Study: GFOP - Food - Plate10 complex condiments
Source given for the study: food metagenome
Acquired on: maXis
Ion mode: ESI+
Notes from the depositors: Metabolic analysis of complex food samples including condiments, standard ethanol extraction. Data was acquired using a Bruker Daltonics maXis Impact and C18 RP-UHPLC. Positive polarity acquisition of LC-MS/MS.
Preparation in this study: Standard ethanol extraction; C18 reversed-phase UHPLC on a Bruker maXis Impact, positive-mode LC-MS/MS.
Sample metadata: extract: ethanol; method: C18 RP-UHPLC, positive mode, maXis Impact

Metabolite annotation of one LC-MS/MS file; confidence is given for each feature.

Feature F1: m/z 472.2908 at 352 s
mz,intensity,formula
95.0856,161,C7H11+
105.0695,54,C8H9+
107.0849,103,C8H11+
109.1008,70,C8H13+
119.0855,90,C9H11+
123.0800,228,C8H11O+
133.1010,155,
135.1160,543,
139.1117,65,C9H15O+
147.0801,148,C10H11O+
149.0960,80,C10H13O+
151.1112,106,
153.1271,317,
165.0911,602,C10H13O2+
166.0924,64,
167.1060,116,C10H15O2+
183.1015,999,C10H15O3+
184.1053,95,
205.0835,133,
355.1883,57,C22H27O4+ loss of C2H15NO4
357.2027,297,
417.2235,146,
-> C24H42NO8+; most likely C24H38O8 as [M+NH4]+. No structure assigned.

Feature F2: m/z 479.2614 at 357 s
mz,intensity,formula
107.0857,33,
135.1182,63,
139.1118,35,
153.1280,64,
165.0906,66,C10H13O2+
167.1076,60,C10H15O2+
183.1021,130,C10H15O3+
205.0835,266,C10H14NaO3+
206.0871,33,
207.0990,267,C10H16NaO3+
265.1047,74,C12H18NaO5+
267.1207,68,C12H20NaO5+
357.2038,756,
358.2072,150,
359.2194,999,
360.2239,271,
417.2247,347,
418.2285,80,
419.2404,406,C22H36NaO6+ loss of C2H4O2
420.2422,94,
477.2463,97,
479.2607,72,C24H40NaO8+ precursor
-> C24H40NaO8+; most likely C24H40O8 as [M+Na]+. No structure assigned.

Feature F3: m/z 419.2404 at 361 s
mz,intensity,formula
107.0861,173,C8H11+
121.1038,86,
123.1174,106,
135.1168,221,
136.1188,71,
141.0893,82,C6H14NaO2+
149.0970,98,
151.1117,86,
153.1255,118,
172.1320,83,
189.1140,94,
207.0996,102,C10H16NaO3+
209.0799,103,C11H13O4+
211.0960,94,C11H15O4+
267.1217,68,
357.2050,303,
358.2082,67,
359.2194,999,C20H32NaO4+ loss of C2H4O2
360.2223,184,
361.2341,548,C20H34NaO4+ loss of C2H2O2
362.2365,91,
419.2357,123,C22H36NaO6+ precursor
-> C22H36NaO6+; most likely C22H36O6 as [M+Na]+. No structure assigned.

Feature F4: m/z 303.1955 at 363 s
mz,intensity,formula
95.0857,56,C7H11+
123.0440,277,C7H7O2+ loss of C12H20O
135.0431,95,C8H7O2+ loss of C11H20O
137.1319,67,C10H17+ loss of C9H10O3
141.0546,170,C7H9O3+ loss of C12H18
147.0445,198,C9H7O2+ loss of C10H20O
149.0597,62,C9H9O2+ loss of C10H18O
151.0386,349,C8H7O3+ loss of C11H20
151.0758,103,C9H11O2+ loss of C10H16O
161.0596,91,C10H9O2+ loss of C9H18O
167.0707,164,C9H11O3+ loss of C10H16
179.0705,626,C10H11O3+ loss of C9H16
180.0729,48,
189.0900,56,C12H13O2+ loss of C7H14O
203.1064,164,C13H15O2+ loss of C6H12O
215.1063,86,C14H15O2+ loss of C5H12O
217.1214,110,C14H17O2+ loss of C5H10O
221.1183,97,C13H17O3+ loss of C6H10
229.1213,91,C15H17O2+ loss of C4H10O
285.1854,400,C19H25O2+ loss of H2O
286.1862,61,
303.1955,999,C19H27O3+ precursor
-> The ion is C19H27O3+.

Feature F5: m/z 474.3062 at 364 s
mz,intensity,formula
95.0859,81,C7H11+
107.0858,280,C8H11+
121.1013,350,
123.0806,76,C8H11O+
135.1166,433,
139.1114,671,C9H15O+
140.1149,88,
149.0961,186,C10H13O+
151.1115,66,
153.1273,384,
165.0909,212,C10H13O2+
167.1069,999,C10H15O2+
168.1093,103,
183.1013,165,C10H15O3+
185.1164,305,C10H17O3+
205.0834,107,
207.0991,214,
267.1187,106,
355.1885,186,
357.2033,233,
415.2079,65,
417.2230,101,
-> C24H44NO8+; most likely C24H40O8 as [M+NH4]+. No structure assigned.

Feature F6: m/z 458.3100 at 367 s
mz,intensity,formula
107.0860,396,C8H11+
109.1014,183,C8H13+
119.0840,115,
121.1005,228,
123.1161,217,
125.0977,114,
133.1010,528,
135.1172,999,
137.0996,155,
139.1114,190,C9H15O+
149.0965,276,C10H13O+
151.1112,486,
153.0917,351,C9H13O2+
153.1269,565,
165.0898,145,
167.1048,217,
339.1941,185,
341.1786,158,
341.2084,193,
343.2245,186,C22H31O3+ loss of C2H13NO4
399.2132,151,
401.2303,158,
-> C24H44NO7+; most likely C24H40O7 as [M+NH4]+. No structure assigned.

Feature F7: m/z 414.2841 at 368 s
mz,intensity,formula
93.0708,171,C7H9+
107.0845,236,C8H11+
109.0641,116,C7H9O+
109.1004,121,C8H13+
119.0861,105,C9H11+
121.1005,339,
123.1176,251,
131.0850,101,C10H11+
133.1006,169,
135.1165,999,
136.1202,116,
137.0960,103,C9H13O+
139.1107,186,C9H15O+
149.0961,177,C10H13O+
151.1110,261,
153.1283,559,
167.1068,285,C10H15O2+
301.2136,110,
319.2239,114,
355.1909,160,
357.2062,269,
359.2224,178,
-> C22H40NO6+; most likely C22H36O6 as [M+NH4]+. No structure assigned.

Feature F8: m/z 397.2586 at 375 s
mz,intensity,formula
93.0690,219,C7H9+
95.0856,147,C7H11+
107.0866,378,
109.1006,148,C8H13+
121.0990,208,
123.0796,104,C8H11O+
123.1157,195,
133.1004,115,
135.1165,999,
136.1218,117,
137.0980,105,
147.0790,184,
147.1167,135,C11H15+
149.0960,259,C10H13O+
151.1100,247,
153.1275,309,
157.1000,109,
165.0893,179,
167.1074,205,C10H15O2+
187.1471,204,C14H19+
273.2195,310,C19H29O+ loss of C3H8O5
301.2158,179,C20H29O2+ loss of C2H8O4
-> The ion is C22H37O6+.

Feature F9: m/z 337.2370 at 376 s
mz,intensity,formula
93.0695,174,C7H9+
95.0851,283,C7H11+
97.0642,148,C6H9O+
105.0689,154,C8H9+
107.0857,466,C8H11+
109.1006,356,C8H13+
119.0854,204,C9H11+
121.1010,713,
123.1169,247,
125.0603,143,C7H9O2+
133.1029,202,
135.1164,999,
137.0963,187,C9H13O+
139.1116,544,C9H15O+ loss of C11H18O3
145.1018,189,C11H13+ loss of C9H20O4
147.1171,125,C11H15+ loss of C9H18O4
149.0964,427,C10H13O+ loss of C10H20O3
151.1102,465,
153.1275,548,
165.0921,205,
167.1047,221,
335.2225,134,
-> The ion is C20H33O4+.

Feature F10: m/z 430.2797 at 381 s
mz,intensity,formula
93.0695,154,C7H9+
95.0845,119,C7H11+
105.0698,120,C8H9+
107.0852,546,C8H11+
109.0647,135,C7H9O+
109.1013,150,C8H13+
119.0847,559,C9H11+
121.1007,135,
123.1148,137,
133.1007,189,
135.0806,411,C9H11O+
135.1169,999,
136.1198,170,
149.0957,233,C10H13O+
151.1090,138,
153.0910,124,C9H13O2+
153.1278,291,
163.0738,126,
165.0921,161,
167.1053,247,
371.1830,208,
373.1986,151,
-> C22H40NO7+; most likely C22H36O7 as [M+NH4]+. No structure assigned.

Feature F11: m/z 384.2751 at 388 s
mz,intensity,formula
93.0697,218,C7H9+
105.0696,163,C8H9+
107.0862,577,C8H11+
109.0646,201,C7H9O+
109.1003,129,C8H13+
119.0861,226,C9H11+
121.1012,122,
123.1147,111,
133.0997,448,
135.1164,999,
136.1203,116,
137.1325,123,C10H17+
145.1003,128,C11H13+
147.1167,286,C11H15+
153.1268,175,
159.1161,112,C12H15+
161.1311,129,
175.1477,639,C13H19+
176.1505,128,
193.1583,470,C13H21O+ loss of C8H17NO4
203.1429,194,C14H19O+ loss of C7H19NO4
221.1537,367,C14H21O2+ loss of C7H17NO3
-> C21H38NO5+; most likely C21H34O5 as [M+NH4]+. No structure assigned.

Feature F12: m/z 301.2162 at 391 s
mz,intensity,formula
105.0698,276,C8H9+ loss of C12H20O2
107.0851,338,C8H11+ loss of C12H18O2
109.1016,213,C8H13+ loss of C12H16O2
119.0852,520,C9H11+ loss of C11H18O2
121.1010,229,
131.0853,232,C10H11+ loss of C10H18O2
133.1011,564,
135.1168,313,
145.1007,314,C11H13+ loss of C9H16O2
147.1161,339,C11H15+ loss of C9H14O2
149.1326,251,C11H17+ loss of C9H12O2
153.0911,209,C9H13O2+ loss of C11H16
159.1178,224,
161.1322,206,C12H17+ loss of C8H12O2
189.1643,999,C14H21+ loss of C6H8O2
203.1090,188,
205.1219,488,C13H17O2+ loss of C7H12
217.1210,298,C14H17O2+ loss of C6H12
219.1392,250,
231.1378,326,C15H19O2+ loss of C5H10
245.1529,231,C16H21O2+ loss of C4H8
301.2162,472,C20H29O2+ precursor
-> The ion is C20H29O2+.

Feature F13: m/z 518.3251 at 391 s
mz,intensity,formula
86.0965,50,C5H12N+
93.0702,51,C7H9+
104.1072,229,C5H14NO+
107.0856,56,C8H11+
121.0997,66,
133.1019,72,
135.1157,223,
149.0953,82,C10H13O+
151.1095,53,
153.1275,82,
167.1067,78,C10H15O2+
175.1085,50,
184.0730,999,C5H15NO4P+
185.0771,73,
305.1350,56,
307.1540,52,
343.1888,95,C14H32O7P+ loss of C12H17N
457.2608,98,
459.2734,181,C23H42NO6P+•
460.2790,72,
461.2789,63,
518.3232,216,C26H49NO7P+ precursor
-> lysophosphatidylcholine; LPC 18:3; C26H48NO7P; [M+H]+. Double-bond position and branching are not determined.

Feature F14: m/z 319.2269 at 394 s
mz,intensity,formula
93.0701,456,C7H9+
95.0860,374,C7H11+
105.0700,450,C8H9+
107.0854,575,C8H11+
109.1005,446,C8H13+
119.0857,870,C9H11+
121.1007,539,
133.1013,999,
135.1168,525,
137.1328,400,
145.1011,437,C11H13+ loss of C9H18O3
147.1167,606,C11H15+ loss of C9H16O3
149.1322,454,C11H17+ loss of C9H14O3
159.1162,368,C12H15+ loss of C8H16O3
161.1325,407,C12H17+ loss of C8H14O3
177.0905,401,C11H13O2+ loss of C9H18O
189.1640,969,C14H21+ loss of C6H10O3
205.1224,687,C13H17O2+ loss of C7H14O
217.1232,500,C14H17O2+ loss of C6H14O
219.1391,551,C14H19O2+ loss of C6H12O
245.1527,467,C16H21O2+ loss of C4H10O
301.2160,696,C20H29O2+ loss of H2O
-> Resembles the [M+H-H2O]+ spectrum of a known compound (CC(C=O)=CCCC(C)C1CCC(C)C12CC=C(C)C(O)C2, m/z 287.2369); the precursor differs by +O2. That gives C20H31O3+. The formula is firmer than the structure.

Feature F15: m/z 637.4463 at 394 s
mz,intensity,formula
109.1016,61,C8H13+
119.0854,107,C9H11+
121.1007,68,
123.1160,70,
133.1007,87,
135.1165,189,
149.1326,81,C11H17+
153.0904,76,C9H13O2+
189.1642,598,C14H21+
190.1689,117,
191.1068,135,C12H15O2+
205.1223,295,C13H17O2+
215.1790,87,C16H23+
217.1227,121,C14H17O2+
219.1380,217,C14H19O2+
231.1378,192,C15H19O2+
245.1539,170,C16H21O2+
283.2046,72,C20H27O+
301.2159,999,C20H29O2+
302.2198,216,
319.2267,122,C20H31O3+
575.3165,62,
-> The ion is C40H61O6+.

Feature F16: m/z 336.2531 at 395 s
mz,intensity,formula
93.0707,267,C7H9+
105.0691,163,C8H9+
107.0865,466,
109.1003,337,C8H13+
119.0859,569,C9H11+
121.1009,217,
123.1163,280,
133.1003,411,
135.1163,434,
145.1022,240,
147.1147,159,
149.1344,195,
151.1108,228,
153.0900,192,C9H13O2+ loss of C11H21NO
159.1173,164,C12H15+ loss of C8H19NO3
163.1491,168,
189.1639,999,C14H21+ loss of C6H13NO3
191.1794,530,C14H23+ loss of C6H11NO3
205.1223,353,C13H17O2+ loss of C7H17NO
219.1374,213,C14H19O2+ loss of C6H15NO
231.1375,163,
301.2169,186,C20H29O2+ loss of H2O + NH3
-> C20H34NO3+; most likely C20H30O3 as [M+NH4]+. No structure assigned.

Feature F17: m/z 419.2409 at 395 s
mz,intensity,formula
93.0708,109,C7H9+
105.0713,76,
107.0864,217,C8H11+
109.1008,107,C8H13+
121.0999,71,
133.1021,78,
135.1166,306,
147.1187,85,
149.0965,78,C10H13O+
151.1117,162,
153.1275,71,
191.1054,97,C12H15O2+
193.1154,77,
205.0822,94,C10H14NaO3+
207.0986,351,C10H16NaO3+
357.2046,517,
358.2074,171,
359.2200,999,C20H32NaO4+ loss of C2H4O2
360.2218,274,
361.2301,164,
417.2254,111,
419.2401,138,C22H36NaO6+ precursor
-> C22H36NaO6+; most likely C22H36O6 as [M+Na]+. No structure assigned.

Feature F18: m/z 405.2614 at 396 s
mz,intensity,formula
107.0855,37,
109.0629,38,
121.1009,47,
133.1021,59,
135.0774,34,
135.1153,125,
136.1174,40,
147.1172,39,
149.0962,52,C10H13O+
151.1123,37,
165.0888,37,
179.1026,43,
191.1064,34,
209.0764,46,
211.0927,43,C9H16NaO4+ loss of C13H22O
343.2260,562,
344.2273,96,
345.2402,999,C20H34NaO3+ loss of C2H4O2
346.2461,244,
347.2545,39,
403.2512,73,
405.2622,71,C22H38NaO5+ precursor
-> C22H38NaO5+; most likely C22H38O5 as [M+Na]+. No structure assigned.

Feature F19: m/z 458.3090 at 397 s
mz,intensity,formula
93.0697,158,C7H9+
107.0853,191,C8H11+
109.1017,95,C8H13+
121.1011,166,
123.1162,140,
125.0976,83,
133.1010,159,
135.1167,999,
136.1205,96,
137.0969,74,C9H13O+
139.1113,127,C9H15O+
141.0924,83,
149.0964,201,C10H13O+
151.1114,294,
153.1272,301,
167.1067,211,C10H15O2+
301.2148,103,
339.1931,123,
341.2090,504,C22H29O3+ loss of C2H15NO4
342.2156,77,
399.2186,96,
401.2304,175,
-> C24H44NO7+; most likely C24H40O7 as [M+NH4]+. No structure assigned.

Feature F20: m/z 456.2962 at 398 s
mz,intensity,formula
93.0697,134,C7H9+
107.0851,151,C8H11+
109.0656,59,C7H9O+
109.1006,106,C8H13+
119.0848,55,C9H11+
121.0999,99,
123.1174,108,
125.0970,92,C8H13O+
133.1011,146,
135.1166,999,
136.1201,90,
139.1110,67,C9H15O+
149.0958,298,C10H13O+
151.1111,246,
153.1269,303,
154.1317,50,
167.1056,250,C10H15O2+
169.1208,53,
301.2184,110,
339.1937,54,C22H27O3+ loss of C2H15NO4
341.2085,139,
399.2163,65,
-> C24H42NO7+; most likely C24H38O7 as [M+NH4]+. No structure assigned.

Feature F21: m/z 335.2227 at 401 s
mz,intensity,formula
107.0855,271,C8H11+
109.0647,142,C7H9O+
109.1013,236,C8H13+
119.0875,198,
121.1000,327,
123.0806,139,C8H11O+
123.1172,306,
133.1005,152,
135.0795,176,C9H11O+
135.1167,230,
149.0956,198,C10H13O+ loss of C10H18O3
149.1327,181,C11H17+ loss of C9H14O4
151.1115,227,
177.1646,144,C13H21+ loss of C7H10O4
187.1475,527,C14H19+ loss of C6H12O4
189.1640,201,C14H21+ loss of C6H10O4
205.1586,386,C14H21O+ loss of C6H10O3
229.1217,136,
271.2046,201,C19H27O+ loss of CH2O2 + H2O
299.2045,208,
317.2112,999,C20H29O3+ loss of H2O
318.2171,242,
-> C20H31O4+; most likely C20H30O4 as [M+H]+. No structure assigned.
Structure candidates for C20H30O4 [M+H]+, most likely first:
0.04 CC1(C)CCCC2(C)C1CCC13C(O)OC4OC(=O)C(CCC21)C43
0.03 CC1=CC(=O)C2C(C)(C)CCCC2(C)C1CCC(=CC(=O)O)CO
0.03 Preleoheterin, CC1C(O)C(=O)C2C(C)(C)CCCC2(C)C12CCC1(C=COC1)O2
0.90 something else

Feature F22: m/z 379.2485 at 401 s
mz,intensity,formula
81.0718,56,
93.0702,81,C7H9+
95.0846,58,C7H11+
107.0848,205,C8H11+
109.1009,214,C8H13+
119.0840,70,
121.1002,218,
123.0806,59,C8H11O+
123.1169,100,
131.0852,66,C10H11+
133.1002,67,
135.1167,510,
136.1193,46,
137.0957,44,C9H13O+
139.1086,98,
145.0999,45,
149.0964,999,C10H13O+
150.0988,162,
151.1119,153,
153.1262,276,
167.1073,302,C10H15O2+
168.1113,51,
-> The ion is C22H35O5+.

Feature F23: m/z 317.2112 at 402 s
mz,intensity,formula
81.0708,244,
95.0854,219,C7H11+
105.0703,230,C8H9+
107.0849,404,C8H11+
109.1008,470,C8H13+
119.0848,259,C9H11+ loss of C11H18O3
121.0639,210,C8H9O+ loss of C12H20O2
121.1010,394,
123.1170,294,
133.1003,246,
135.0809,331,C9H11O+ loss of C11H18O2
135.1173,511,
145.1004,231,C11H13+ loss of C9H16O3
147.1148,226,
149.0954,520,C10H13O+ loss of C10H16O2
173.1314,179,C13H17+ loss of C7H12O3
177.1634,215,C13H21+ loss of C7H8O3
187.1480,999,C14H19+ loss of C6H10O3
205.1588,685,C14H21O+ loss of C6H8O2
229.1212,241,C15H17O2+ loss of C5H12O
271.2042,339,C19H27O+ loss of CH2O2
317.2107,994,C20H29O3+ precursor
-> The ion is C20H29O3+. Co-elutes with F21, which gives this ion as a fragment: possibly formed in the source.

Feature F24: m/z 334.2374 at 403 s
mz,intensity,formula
95.0851,158,C7H11+
105.0691,130,C8H9+
107.0855,291,C8H11+
109.1001,328,C8H13+
119.0856,137,C9H11+
121.1007,332,
123.0783,182,
123.1160,404,
131.0841,176,
133.1006,251,
135.0803,225,C9H11O+ loss of C11H21NO2
135.1168,294,
147.0819,132,
147.1165,180,C11H15+ loss of C9H17NO3
149.0938,222,
151.1140,181,
163.1477,123,C12H19+ loss of C8H13NO3
187.1479,521,C14H19+ loss of C6H13NO3
205.1600,267,
271.2061,240,C19H27O+ loss of CH5NO2
317.2109,999,C20H29O3+ loss of NH3
318.2170,151,
-> C20H32NO3+; most likely C20H28O3 as [M+NH4]+. No structure assigned.

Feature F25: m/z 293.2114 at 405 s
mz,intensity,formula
91.0539,29,C7H7+
93.0690,53,C7H9+
95.0501,74,C6H7O+ loss of C12H22O2
95.0859,28,C7H11+ loss of C11H18O3
99.0791,23,
105.0698,48,C8H9+ loss of C10H20O3
107.0479,27,
109.1012,33,C8H13+ loss of C10H16O3
119.0858,30,C9H11+ loss of C9H18O3
121.0645,44,C8H9O+ loss of C10H20O2
131.0835,34,
133.0965,41,
135.0803,24,C9H11O+ loss of C9H18O2
147.1181,23,
149.0945,29,
151.1119,255,
152.1130,31,
159.1162,22,C12H15+ loss of C6H14O3
165.1269,62,C11H17O+ loss of C7H12O2
177.1275,51,C12H17O+ loss of C6H12O2
247.2065,22,C17H27O+ loss of CH2O2
293.2108,999,C18H29O3+ precursor
-> The ion is C18H29O3+.
Structure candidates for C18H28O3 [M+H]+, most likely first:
0.12 CCCCCc1ccc(C=CCCCCCCC(=O)O)o1 (in silico)
0.88 something else
